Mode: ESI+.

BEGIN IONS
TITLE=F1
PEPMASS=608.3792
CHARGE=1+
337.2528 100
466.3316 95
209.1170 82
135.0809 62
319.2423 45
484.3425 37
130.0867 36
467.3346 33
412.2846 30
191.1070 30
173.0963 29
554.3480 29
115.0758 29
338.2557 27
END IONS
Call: Ion formula probably C33H54NO9+. (p = 0.81). Eluted at 10.8 min.
Peaks:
- 554.3480 = C33H48NO6+
- 484.3425 = C30H46NO4+
- 466.3316 = C30H44NO3+
- 412.2846 = C26H38NO3+
- 337.2528 = C24H33O+
- 319.2423 = C24H31+
- 209.1170 = C12H17O3+
- 191.1070 = C12H15O2+
- 173.0963 = C12H13O+
- 135.0809 = C9H11O+
- 130.0867 = C6H12NO2+
- 115.0758 = C6H11O2+

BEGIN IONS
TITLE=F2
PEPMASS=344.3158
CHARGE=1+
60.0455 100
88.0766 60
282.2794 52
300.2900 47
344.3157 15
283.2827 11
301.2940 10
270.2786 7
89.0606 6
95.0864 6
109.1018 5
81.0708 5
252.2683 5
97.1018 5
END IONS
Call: The ion is C20H42NO3+. (p = 0.98). Eluted at 11.1 min.
Possible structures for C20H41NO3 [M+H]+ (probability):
- 4-(hydroxymethyl)-2-methyl-6-tetradecyl-1,3-oxazinan-5-ol, CCCCCCCCCCCCCCC1OC(C)NC(CO)C1O, p=39%
- none of these, p=61%
Peaks:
- 344.3157 = C20H42NO3+ (precursor)
- 300.2900 = C18H38NO2+
- 282.2794 = C18H36NO+
- 252.2683 = C17H34N+
- 109.1018 = C8H13+
- 97.1018 = C7H13+
- 95.0864 = C7H11+
- 88.0766 = C4H10NO+
- 81.0708 = C6H9+
- 60.0455 = C2H6NO+

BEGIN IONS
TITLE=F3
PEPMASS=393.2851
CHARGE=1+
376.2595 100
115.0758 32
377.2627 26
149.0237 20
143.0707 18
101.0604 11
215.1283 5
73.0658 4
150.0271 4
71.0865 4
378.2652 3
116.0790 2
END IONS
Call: Ion formula probably C21H37N4O3+. (p = 0.64). Eluted at 11.5 min.
Peaks:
- 376.2595 = C21H34N3O3+
- 149.0237 = C8H5O3+
- 115.0758 = C6H11O2+
- 101.0604 = C5H9O2+
- 73.0658 = C4H9O+

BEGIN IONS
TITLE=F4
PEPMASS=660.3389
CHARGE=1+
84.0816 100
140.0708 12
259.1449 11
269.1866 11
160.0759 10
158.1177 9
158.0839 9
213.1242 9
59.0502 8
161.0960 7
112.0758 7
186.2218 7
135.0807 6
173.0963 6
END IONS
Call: C36H46N5O7+; most likely C36H45N5O7 as [M+H]+. No structure assigned. (p = 0.96). Eluted at 11.4 min.
Peaks:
- 269.1866 = C14H25N2O3+
- 259.1449 = C15H19N2O2+
- 213.1242 = C10H17N2O3+
- 186.2218 = C12H28N+
- 173.0963 = C12H13O+
- 161.0960 = C11H13O+
- 160.0759 = C10H10NO+
- 158.1177 = C8H16NO2+
- 140.0708 = C7H10NO2+
- 135.0807 = C9H11O+
- 112.0758 = C6H10NO+
- 84.0816 = C5H10N+
- 59.0502 = C3H7O+

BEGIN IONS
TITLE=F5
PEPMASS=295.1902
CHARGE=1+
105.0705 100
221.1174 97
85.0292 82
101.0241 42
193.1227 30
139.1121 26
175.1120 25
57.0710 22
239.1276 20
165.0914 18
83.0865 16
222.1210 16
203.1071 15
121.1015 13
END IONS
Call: C17H27O4+; most likely C17H26O4 as [M+H]+. No structure assigned. (p = 0.94). Eluted at 11.2 min.
Peaks:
- 239.1276 = C13H19O4+
- 221.1174 = C13H17O3+
- 193.1227 = C12H17O2+
- 175.1120 = C12H15O+
- 165.0914 = C10H13O2+
- 139.1121 = C9H15O+
- 121.1015 = C9H13+
- 105.0705 = C8H9+
- 101.0241 = C4H5O3+
- 85.0292 = C4H5O2+
- 83.0865 = C6H11+
- 57.0710 = C4H9+

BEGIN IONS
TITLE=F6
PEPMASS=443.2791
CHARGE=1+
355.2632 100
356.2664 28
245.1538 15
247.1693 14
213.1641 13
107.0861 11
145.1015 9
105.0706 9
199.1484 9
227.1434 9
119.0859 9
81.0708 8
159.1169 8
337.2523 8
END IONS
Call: Ion formula probably C27H39O5+. (p = 0.54). Eluted at 11.1 min.
Peaks:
- 355.2632 = C24H35O2+
- 337.2523 = C24H33O+
- 247.1693 = C16H23O2+
- 245.1538 = C16H21O2+
- 227.1434 = C16H19O+
- 213.1641 = C16H21+
- 199.1484 = C15H19+
- 159.1169 = C12H15+
- 145.1015 = C11H13+
- 119.0859 = C9H11+
- 107.0861 = C8H11+
- 105.0706 = C8H9+
- 81.0708 = C6H9+

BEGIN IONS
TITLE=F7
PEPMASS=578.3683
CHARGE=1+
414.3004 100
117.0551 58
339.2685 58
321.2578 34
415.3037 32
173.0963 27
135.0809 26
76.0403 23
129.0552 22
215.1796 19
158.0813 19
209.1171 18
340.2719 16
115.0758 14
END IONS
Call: C32H52NO8+; most likely C32H51NO8 as [M+H]+. No structure assigned. (p = 0.95). Eluted at 10.8 min.
Peaks:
- 414.3004 = C26H40NO3+
- 339.2685 = C24H35O+
- 321.2578 = C24H33+
- 215.1796 = C16H23+
- 209.1171 = C12H17O3+
- 173.0963 = C12H13O+
- 158.0813 = C7H12NO3+
- 135.0809 = C9H11O+
- 129.0552 = C6H9O3+
- 117.0551 = C5H9O3+
- 115.0758 = C6H11O2+
- 76.0403 = C2H6NO2+

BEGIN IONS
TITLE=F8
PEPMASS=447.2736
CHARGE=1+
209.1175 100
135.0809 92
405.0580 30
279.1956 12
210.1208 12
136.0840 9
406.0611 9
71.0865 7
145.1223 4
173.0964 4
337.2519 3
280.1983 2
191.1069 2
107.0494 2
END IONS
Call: C26H39O6+; most likely C26H38O6 as [M+H]+. No structure assigned. (p = 0.99). Eluted at 11.4 min.
Peaks:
- 279.1956 = C17H27O3+
- 209.1175 = C12H17O3+
- 145.1223 = C8H17O2+
- 135.0809 = C9H11O+
- 71.0865 = C5H11+

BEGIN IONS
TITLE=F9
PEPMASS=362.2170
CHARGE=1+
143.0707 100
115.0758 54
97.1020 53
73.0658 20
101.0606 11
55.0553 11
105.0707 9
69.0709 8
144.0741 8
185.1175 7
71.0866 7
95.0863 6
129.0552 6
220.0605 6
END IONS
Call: C17H32NO7+; most likely C17H28O7 as [M+NH4]+. No structure assigned. (p = 0.93). Eluted at 11.2 min.
Peaks:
- 185.1175 = C10H17O3+
- 129.0552 = C6H9O3+
- 115.0758 = C6H11O2+
- 105.0707 = C8H9+
- 101.0606 = C5H9O2+
- 97.1020 = C7H13+
- 95.0863 = C7H11+
- 73.0658 = C4H9O+
- 71.0866 = C5H11+
- 69.0709 = C5H9+
- 55.0553 = C4H7+

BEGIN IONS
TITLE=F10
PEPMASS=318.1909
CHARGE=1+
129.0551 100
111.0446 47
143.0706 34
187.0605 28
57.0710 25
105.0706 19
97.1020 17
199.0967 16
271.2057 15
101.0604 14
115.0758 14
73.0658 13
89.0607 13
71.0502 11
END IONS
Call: C15H28NO6+; most likely C15H24O6 as [M+NH4]+. No structure assigned. (p = 0.97). Eluted at 11.3 min.
Peaks:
- 199.0967 = C10H15O4+
- 187.0605 = C8H11O5+
- 129.0551 = C6H9O3+
- 115.0758 = C6H11O2+
- 111.0446 = C6H7O2+
- 105.0706 = C8H9+
- 101.0604 = C5H9O2+
- 97.1020 = C7H13+
- 89.0607 = C4H9O2+
- 73.0658 = C4H9O+
- 71.0502 = C4H7O+
- 57.0710 = C4H9+

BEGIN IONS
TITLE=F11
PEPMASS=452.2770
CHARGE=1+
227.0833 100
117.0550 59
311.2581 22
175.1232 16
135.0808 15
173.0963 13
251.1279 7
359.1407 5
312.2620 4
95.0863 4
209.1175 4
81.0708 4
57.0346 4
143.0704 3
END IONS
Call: The ion is C21H43NO7P+. (p = 1.00). Eluted at 10.8 min.
Peaks:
- 311.2581 = C19H35O3+
- 227.0833 = C11H16O3P+
- 209.1175 = C12H17O3+
- 173.0963 = C12H13O+
- 135.0808 = C9H11O+
- 117.0550 = C5H9O3+
- 95.0863 = C7H11+

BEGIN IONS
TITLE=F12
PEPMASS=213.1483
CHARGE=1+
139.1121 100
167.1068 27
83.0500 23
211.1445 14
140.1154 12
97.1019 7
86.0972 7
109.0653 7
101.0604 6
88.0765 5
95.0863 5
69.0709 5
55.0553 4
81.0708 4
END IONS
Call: C12H21O3+; most likely C12H20O3 as [M+H]+. No structure assigned. (p = 0.97). Eluted at 11.2 min.
Peaks:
- 167.1068 = C10H15O2+
- 139.1121 = C9H15O+
- 109.0653 = C7H9O+
- 101.0604 = C5H9O2+
- 97.1019 = C7H13+
- 95.0863 = C7H11+
- 83.0500 = C5H7O+
- 69.0709 = C5H9+
- 55.0553 = C4H7+

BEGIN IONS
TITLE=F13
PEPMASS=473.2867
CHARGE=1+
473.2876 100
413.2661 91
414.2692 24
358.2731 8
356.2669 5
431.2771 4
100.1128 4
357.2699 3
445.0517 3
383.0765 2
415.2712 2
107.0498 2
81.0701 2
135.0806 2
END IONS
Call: C26H42NaO6+; most likely C26H42O6 as [M+Na]+. No structure assigned. Likely class: Steroids and steroid derivatives. (p = 0.96). Eluted at 11.5 min.
Peaks:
- 473.2876 = C26H42NaO6+ (precursor)
- 431.2771 = C24H40NaO5+
- 413.2661 = C24H38NaO4+

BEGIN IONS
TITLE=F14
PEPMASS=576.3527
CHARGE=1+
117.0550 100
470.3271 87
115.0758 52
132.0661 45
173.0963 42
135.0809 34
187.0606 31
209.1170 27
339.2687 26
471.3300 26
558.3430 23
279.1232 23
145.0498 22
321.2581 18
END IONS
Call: Ion formula probably C32H50NO8+. (p = 0.65). Eluted at 11.2 min.
Peaks:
- 558.3430 = C32H48NO7+
- 470.3271 = C29H44NO4+
- 339.2687 = C24H35O+
- 321.2581 = C24H33+
- 279.1232 = C15H19O5+
- 209.1170 = C12H17O3+
- 187.0606 = C8H11O5+
- 173.0963 = C12H13O+
- 145.0498 = C6H9O4+
- 135.0809 = C9H11O+
- 132.0661 = C5H10NO3+
- 117.0550 = C5H9O3+
- 115.0758 = C6H11O2+

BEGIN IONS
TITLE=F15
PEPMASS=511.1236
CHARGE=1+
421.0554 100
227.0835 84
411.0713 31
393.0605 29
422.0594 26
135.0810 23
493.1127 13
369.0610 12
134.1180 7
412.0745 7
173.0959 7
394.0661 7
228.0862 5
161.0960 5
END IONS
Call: C20H16FN10O6+ fits the precursor and fragments; [M+H]+ of C20H15FN10O6. Structure not assigned. Eluted at 11.3 min.
Peaks:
- 493.1127 = C20H14FN10O5+
- 369.0610 = C13H6FN10O3+
- 135.0810 = C9H11O+

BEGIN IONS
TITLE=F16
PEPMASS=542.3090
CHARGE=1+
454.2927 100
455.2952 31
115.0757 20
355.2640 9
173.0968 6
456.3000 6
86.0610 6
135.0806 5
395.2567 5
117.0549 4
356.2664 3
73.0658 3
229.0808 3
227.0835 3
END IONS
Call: The ion is C29H45NNaO7+. This ion alone may not settle the call. (p = 0.90). Eluted at 11.3 min.
Peaks:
- 454.2927 = C26H41NNaO4+
- 395.2567 = C24H36NaO3+
- 355.2640 = C24H35O2+
- 173.0968 = C12H13O+
- 135.0806 = C9H11O+
- 117.0549 = C5H9O3+
- 115.0757 = C6H11O2+
- 86.0610 = C4H8NO+

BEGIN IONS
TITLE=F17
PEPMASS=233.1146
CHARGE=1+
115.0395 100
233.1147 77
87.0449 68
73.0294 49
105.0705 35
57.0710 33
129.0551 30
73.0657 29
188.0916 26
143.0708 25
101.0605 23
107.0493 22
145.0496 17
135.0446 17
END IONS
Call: The ion is C12H18NaO3+. This ion alone may not settle the call. (p = 0.91). Eluted at 11.3 min.
Peaks:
- 233.1147 = C12H18NaO3+ (precursor)
- 135.0446 = C8H7O2+
- 129.0551 = C6H9O3+
- 115.0395 = C5H7O3+
- 107.0493 = C7H7O+
- 105.0705 = C8H9+
- 101.0605 = C5H9O2+
- 87.0449 = C4H7O2+
- 73.0657 = C4H9O+
- 73.0294 = C3H5O2+
- 57.0710 = C4H9+

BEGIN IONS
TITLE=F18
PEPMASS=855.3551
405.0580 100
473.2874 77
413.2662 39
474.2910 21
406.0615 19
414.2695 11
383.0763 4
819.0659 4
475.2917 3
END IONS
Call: No annotation. Eluted at 11.5 min.

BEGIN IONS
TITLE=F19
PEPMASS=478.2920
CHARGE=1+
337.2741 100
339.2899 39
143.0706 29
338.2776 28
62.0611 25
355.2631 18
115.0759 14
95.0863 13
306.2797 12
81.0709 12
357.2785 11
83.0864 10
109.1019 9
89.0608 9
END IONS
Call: lysophosphatidylethanolamine; LPE 18:2; C23H44NO7P; [M+H]+. Eluted at 11.5 min.
Peaks:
- 355.2631 = C17H40O5P+
- 339.2899 = C21H39O3+
- 337.2741 = C21H37O3+
- 306.2797 = C20H36NO+
- 115.0759 = C6H11O2+
- 109.1019 = C8H13+
- 95.0863 = C7H11+
- 89.0608 = C4H9O2+
- 83.0864 = C6H11+
- 81.0709 = C6H9+
- 62.0611 = C2H8NO+

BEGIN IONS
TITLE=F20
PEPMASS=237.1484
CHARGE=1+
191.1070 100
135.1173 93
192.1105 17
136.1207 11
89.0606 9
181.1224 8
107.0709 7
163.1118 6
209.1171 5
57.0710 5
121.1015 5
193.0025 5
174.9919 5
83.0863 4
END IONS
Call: C14H21O3+; most likely C14H20O3 as [M+H]+. No structure assigned. (p = 0.98). Eluted at 11.2 min.
Peaks:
- 209.1171 = C12H17O3+
- 191.1070 = C12H15O2+
- 181.1224 = C11H17O2+
- 163.1118 = C11H15O+
- 135.1173 = C10H15+
- 121.1015 = C9H13+
- 107.0709 = C4H11O3+
- 83.0863 = C6H11+
- 57.0710 = C4H9+

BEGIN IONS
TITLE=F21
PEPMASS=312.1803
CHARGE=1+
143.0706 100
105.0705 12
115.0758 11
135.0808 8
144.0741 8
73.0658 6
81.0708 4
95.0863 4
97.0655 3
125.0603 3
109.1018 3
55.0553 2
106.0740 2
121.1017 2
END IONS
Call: C16H26NO5+; most likely C16H22O5 as [M+NH4]+. No structure assigned. (p = 0.98). Eluted at 11.3 min.
Peaks:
- 135.0808 = C9H11O+
- 115.0758 = C6H11O2+
- 105.0705 = C8H9+
- 81.0708 = C6H9+
- 73.0658 = C4H9O+

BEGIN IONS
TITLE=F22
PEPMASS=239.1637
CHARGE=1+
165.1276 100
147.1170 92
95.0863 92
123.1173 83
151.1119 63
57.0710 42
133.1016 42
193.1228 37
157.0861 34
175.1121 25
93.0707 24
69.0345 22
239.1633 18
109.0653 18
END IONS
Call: The ion is C14H23O3+. (p = 1.00). Eluted at 10.8 min.
Peaks:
- 239.1633 = C14H23O3+ (precursor)
- 193.1228 = C12H17O2+
- 175.1121 = C12H15O+
- 165.1276 = C11H17O+
- 157.0861 = C8H13O3+
- 151.1119 = C10H15O+
- 147.1170 = C11H15+
- 133.1016 = C10H13+
- 123.1173 = C9H15+
- 109.0653 = C7H9O+
- 95.0863 = C7H11+
- 93.0707 = C7H9+
- 69.0345 = C4H5O+
- 57.0710 = C4H9+

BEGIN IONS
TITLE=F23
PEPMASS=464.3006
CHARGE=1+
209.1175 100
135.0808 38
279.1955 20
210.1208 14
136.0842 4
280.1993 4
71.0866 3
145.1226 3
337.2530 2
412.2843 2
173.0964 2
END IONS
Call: C26H42NO6+; most likely C26H38O6 as [M+NH4]+. No structure assigned. (p = 0.99). Eluted at 11.4 min.
Peaks:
- 279.1955 = C17H27O3+
- 209.1175 = C12H17O3+
- 135.0808 = C9H11O+

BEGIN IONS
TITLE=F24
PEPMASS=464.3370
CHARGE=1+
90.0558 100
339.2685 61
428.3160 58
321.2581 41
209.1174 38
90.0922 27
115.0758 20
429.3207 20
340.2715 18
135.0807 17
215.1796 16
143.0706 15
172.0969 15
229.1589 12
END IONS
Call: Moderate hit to Ala-DCA, CC(NC(=O)CCC(C)C1CCC2C3CCC4CC(O)CCC4(C)C3CC(O)C12C)C(=O)O; C27H45NO5 as [M+H]+. The formula is firmer than the structure. Alternative with the same formula: Ala-HDCA (CC(NC(=O)CCC(C)C1CCC2C3CC(O)C4CC(O)CCC4(C)C3CCC12C)C(=O)O). Eluted at 11.1 min.
Peaks:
- 428.3160 = C27H42NO3+
- 339.2685 = C24H35O+
- 321.2581 = C24H33+
- 229.1589 = C16H21O+
- 215.1796 = C16H23+
- 172.0969 = C8H14NO3+
- 90.0558 = C3H8NO2+

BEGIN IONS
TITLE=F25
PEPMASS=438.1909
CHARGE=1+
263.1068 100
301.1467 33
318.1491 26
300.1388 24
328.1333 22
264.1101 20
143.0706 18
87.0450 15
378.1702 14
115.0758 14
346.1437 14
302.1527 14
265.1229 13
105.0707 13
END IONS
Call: C25H28NO6+; most likely C25H27NO6 as [M+H]+. No structure assigned. (p = 0.76). Eluted at 11.4 min.
Peaks:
- 378.1702 = C23H24NO4+
- 346.1437 = C22H20NO3+
- 328.1333 = C22H18NO2+
- 318.1491 = C21H20NO2+
- 301.1467 = C21H19NO+•
- 300.1388 = C21H18NO+
- 265.1229 = C18H17O2+
- 263.1068 = C18H15O2+
- 115.0758 = C6H11O2+
- 105.0707 = C8H9+
- 87.0450 = C4H7O2+

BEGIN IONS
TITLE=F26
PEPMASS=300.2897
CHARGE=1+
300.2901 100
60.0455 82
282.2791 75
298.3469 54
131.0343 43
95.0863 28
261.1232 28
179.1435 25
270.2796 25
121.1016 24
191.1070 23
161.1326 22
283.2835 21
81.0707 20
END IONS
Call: The ion is C18H38NO2+. (p = 0.99). Eluted at 10.9 min.
Possible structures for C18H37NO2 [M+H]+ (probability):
- 3-dehydro-sphinganine, CCCCCCCCCCCCCCCC(=O)C(N)CO, p=7%
- none of these, p=93%
Peaks:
- 300.2901 = C18H38NO2+ (precursor)
- 282.2791 = C18H36NO+
- 270.2796 = C17H36NO+
- 161.1326 = C12H17+
- 121.1016 = C9H13+
- 95.0863 = C7H11+
- 81.0707 = C6H9+
- 60.0455 = C2H6NO+

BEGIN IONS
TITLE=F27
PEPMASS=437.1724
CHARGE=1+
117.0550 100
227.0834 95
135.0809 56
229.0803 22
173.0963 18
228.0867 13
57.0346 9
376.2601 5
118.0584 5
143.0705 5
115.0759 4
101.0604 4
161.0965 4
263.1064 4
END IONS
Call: C23H30ClO6+; most likely C23H29ClO6 as [M+H]+. No structure assigned. Likely class: Benzene and substituted derivatives. (p = 0.99). Eluted at 10.8 min.
Possible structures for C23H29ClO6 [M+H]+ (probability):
- CC(=O)OC(CO)COc1ccc(C(C)(C)c2ccc(OCC(O)CCl)cc2)cc1, p=9%
- CC(=O)OCC(O)COc1ccc(C(C)(C)c2ccc(OCC(O)CCl)cc2)cc1 (in silico), p=7%
- none of these, p=84%
Peaks:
- 227.0834 = C12H16ClO2+
- 173.0963 = C12H13O+
- 135.0809 = C9H11O+
- 117.0550 = C5H9O3+
- 115.0759 = C6H11O2+
- 101.0604 = C5H9O2+
- 57.0346 = C3H5O+

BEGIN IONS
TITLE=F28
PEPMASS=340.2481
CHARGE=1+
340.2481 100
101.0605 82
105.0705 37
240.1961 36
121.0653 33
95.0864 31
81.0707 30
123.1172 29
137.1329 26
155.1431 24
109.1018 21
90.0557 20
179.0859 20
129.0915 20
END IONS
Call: Ion formula probably C19H34NO4+. (p = 0.77). Eluted at 11.2 min.
Peaks:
- 340.2481 = C19H34NO4+ (precursor)
- 240.1961 = C14H26NO2+
- 179.0859 = C14H11+
- 155.1431 = C10H19O+
- 137.1329 = C10H17+
- 129.0915 = C7H13O2+
- 123.1172 = C9H15+
- 121.0653 = C8H9O+
- 109.1018 = C8H13+
- 105.0705 = C8H9+
- 101.0605 = C5H9O2+
- 95.0864 = C7H11+
- 90.0557 = C3H8NO2+
- 81.0707 = C6H9+

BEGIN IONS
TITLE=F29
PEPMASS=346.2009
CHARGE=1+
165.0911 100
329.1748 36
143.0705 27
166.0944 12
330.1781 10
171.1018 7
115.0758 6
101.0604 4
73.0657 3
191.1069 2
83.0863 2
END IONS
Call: The ion is C20H28NO4+. (p = 1.00). Eluted at 11.5 min.
Peaks:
- 329.1748 = C20H25O4+
- 171.1018 = C9H15O3+
- 165.0911 = C10H13O2+
- 115.0758 = C6H11O2+
- 101.0604 = C5H9O2+

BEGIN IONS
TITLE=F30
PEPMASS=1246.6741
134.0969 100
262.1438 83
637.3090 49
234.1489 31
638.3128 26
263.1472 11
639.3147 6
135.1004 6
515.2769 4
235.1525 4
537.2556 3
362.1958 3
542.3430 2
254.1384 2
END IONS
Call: Unassigned. Eluted at 10.9 min.

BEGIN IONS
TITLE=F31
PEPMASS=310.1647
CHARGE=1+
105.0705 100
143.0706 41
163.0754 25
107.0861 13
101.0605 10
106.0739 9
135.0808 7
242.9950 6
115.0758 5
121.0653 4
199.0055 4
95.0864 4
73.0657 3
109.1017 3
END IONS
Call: The ion is C16H24NO5+. (p = 0.95). Eluted at 11.4 min.
Peaks:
- 163.0754 = C10H11O2+
- 135.0808 = C9H11O+
- 121.0653 = C8H9O+
- 115.0758 = C6H11O2+
- 107.0861 = C8H11+
- 105.0705 = C8H9+
- 101.0605 = C5H9O2+

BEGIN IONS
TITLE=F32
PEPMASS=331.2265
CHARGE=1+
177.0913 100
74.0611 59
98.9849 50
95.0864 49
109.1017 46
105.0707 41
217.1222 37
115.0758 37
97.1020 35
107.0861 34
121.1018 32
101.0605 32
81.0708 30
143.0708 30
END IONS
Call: C21H31O3+; most likely C21H30O3 as [M+H]+. No structure assigned. (p = 0.93). Eluted at 11.1 min.
Peaks:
- 217.1222 = C14H17O2+
- 177.0913 = C11H13O2+
- 121.1018 = C9H13+
- 115.0758 = C6H11O2+
- 109.1017 = C8H13+
- 107.0861 = C8H11+
- 105.0707 = C8H9+
- 101.0605 = C5H9O2+
- 97.1020 = C7H13+
- 95.0864 = C7H11+
- 81.0708 = C6H9+

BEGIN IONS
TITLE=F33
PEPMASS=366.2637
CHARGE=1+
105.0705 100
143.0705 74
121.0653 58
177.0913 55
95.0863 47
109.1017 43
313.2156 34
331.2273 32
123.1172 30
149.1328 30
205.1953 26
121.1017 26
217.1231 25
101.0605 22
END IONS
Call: The ion is C21H36NO4+. (p = 0.91). Eluted at 11.0 min.
Peaks:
- 331.2273 = C21H31O3+
- 205.1953 = C15H25+
- 177.0913 = C11H13O2+
- 149.1328 = C11H17+
- 123.1172 = C9H15+
- 121.1017 = C9H13+
- 121.0653 = C8H9O+
- 109.1017 = C8H13+
- 105.0705 = C8H9+
- 101.0605 = C5H9O2+
- 95.0863 = C7H11+

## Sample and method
Species: Fusarium fujikuroi
Acquired on: Q Exactive
Sample metadata: treatment: conditioned medium of R. solanacearum GMI1000 (ralsolamycin producer); material: culture extract; medium: high-nitrogen ICI medium (60 mM NH4NO3)
Data set: Fusarium
MassIVE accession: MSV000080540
